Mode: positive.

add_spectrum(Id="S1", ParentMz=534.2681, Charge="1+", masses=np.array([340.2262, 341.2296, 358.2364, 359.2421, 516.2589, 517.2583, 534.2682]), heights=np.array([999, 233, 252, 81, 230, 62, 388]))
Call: Ion C28H40NO9+, likely [M+H]+ of C28H39NO9; structure open. Eluted at 2.9 min.
Assigned peaks: 534.2682 C28H40NO9+ precursor; 516.2589 C28H38NO8+ (loss of H2O); 358.2364 C22H32NO3+; 340.2262 C22H30NO2+

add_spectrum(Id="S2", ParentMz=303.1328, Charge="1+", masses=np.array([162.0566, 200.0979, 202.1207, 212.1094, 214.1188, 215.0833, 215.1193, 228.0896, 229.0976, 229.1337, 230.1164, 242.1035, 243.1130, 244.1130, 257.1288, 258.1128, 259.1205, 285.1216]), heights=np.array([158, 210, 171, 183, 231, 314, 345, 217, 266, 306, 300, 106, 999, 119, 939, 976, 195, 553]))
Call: Ion formula C16H19N2O4+; adduct and structure open. Eluted at 3.4 min.
Assigned peaks: 285.1216 C16H17N2O3+ (loss of H2O); 258.1128 C15H16NO3+ (loss of CH3NO); 257.1288 C15H17N2O2+ (loss of CH2O2); 243.1130 C14H15N2O2+ (loss of C2H4O2); 230.1164 C14H16NO2+ (loss of C2H3NO2); 229.1337 C14H17N2O+ (loss of C2H2O3); 229.0976 C13H13N2O2+ (loss of C3H6O2); 215.1193 C13H15N2O+ (loss of C3H4O3); 215.0833 C12H11N2O2+ (loss of C4H8O2)

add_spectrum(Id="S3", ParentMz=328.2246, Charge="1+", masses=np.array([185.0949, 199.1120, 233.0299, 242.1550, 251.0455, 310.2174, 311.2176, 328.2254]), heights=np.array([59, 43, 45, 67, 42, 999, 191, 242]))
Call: Ion formula probably C21H30NO2+. Eluted at 3.6 min.
Assigned peaks: 328.2254 C21H30NO2+ precursor; 310.2174 C21H28NO+ (loss of H2O); 242.1550 C16H20NO+ (loss of C5H10O); 199.1120 C14H15O+; 185.0949 C13H13O+
Ranked candidates for C21H29NO2 [M+H]+: butorphanol, Oc1ccc2c(c1)C13CCCCC1(O)C(C2)N(CC1CCC1)CC3 0.18; none of these 0.82

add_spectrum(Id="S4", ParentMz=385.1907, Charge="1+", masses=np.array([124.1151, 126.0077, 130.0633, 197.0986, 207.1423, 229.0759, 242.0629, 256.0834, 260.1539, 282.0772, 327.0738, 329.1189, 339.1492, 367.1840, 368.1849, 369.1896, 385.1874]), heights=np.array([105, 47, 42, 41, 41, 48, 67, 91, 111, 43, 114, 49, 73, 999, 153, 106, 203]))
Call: C22H26FN2O3+ fits the precursor and fragments; [M+H]+ of C22H25FN2O3. Structure not assigned. Eluted at 3.6 min.
Assigned peaks: 367.1840 C22H24FN2O2+ (loss of H2O); 339.1492 C20H20FN2O2+ (loss of C2H6O); 242.0629 C14H9FNO2+; 229.0759 C13H10FN2O+; 197.0986 C11H14FO2+

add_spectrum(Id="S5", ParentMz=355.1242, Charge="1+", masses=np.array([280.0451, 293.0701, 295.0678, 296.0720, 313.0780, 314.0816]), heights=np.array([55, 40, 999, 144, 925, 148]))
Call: Ion C17H18F3N2O3+, likely [M+H]+ of C17H17F3N2O3; structure open. Likely class: Benzene and substituted derivatives. Eluted at 6.3 min.
Assigned peaks: 313.0780 C14H12F3N2O3+ (loss of C3H6); 295.0678 C14H10F3N2O2+ (loss of C3H8O)

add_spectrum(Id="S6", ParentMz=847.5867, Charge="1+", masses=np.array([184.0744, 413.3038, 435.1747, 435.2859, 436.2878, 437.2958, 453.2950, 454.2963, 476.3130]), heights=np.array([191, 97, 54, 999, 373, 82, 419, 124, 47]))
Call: Ion formula C54H80NaO6+; adduct and structure open. Eluted at 7.0 min.
Assigned peaks: 453.2950 C27H42NaO4+; 435.2859 C27H40NaO3+

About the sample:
Source given for the study: animalia
Acquired on: maXis
Preparation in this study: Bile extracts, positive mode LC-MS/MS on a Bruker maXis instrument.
Method: positive mode LC-MS/MS, maXis
Material: bile
Dataset: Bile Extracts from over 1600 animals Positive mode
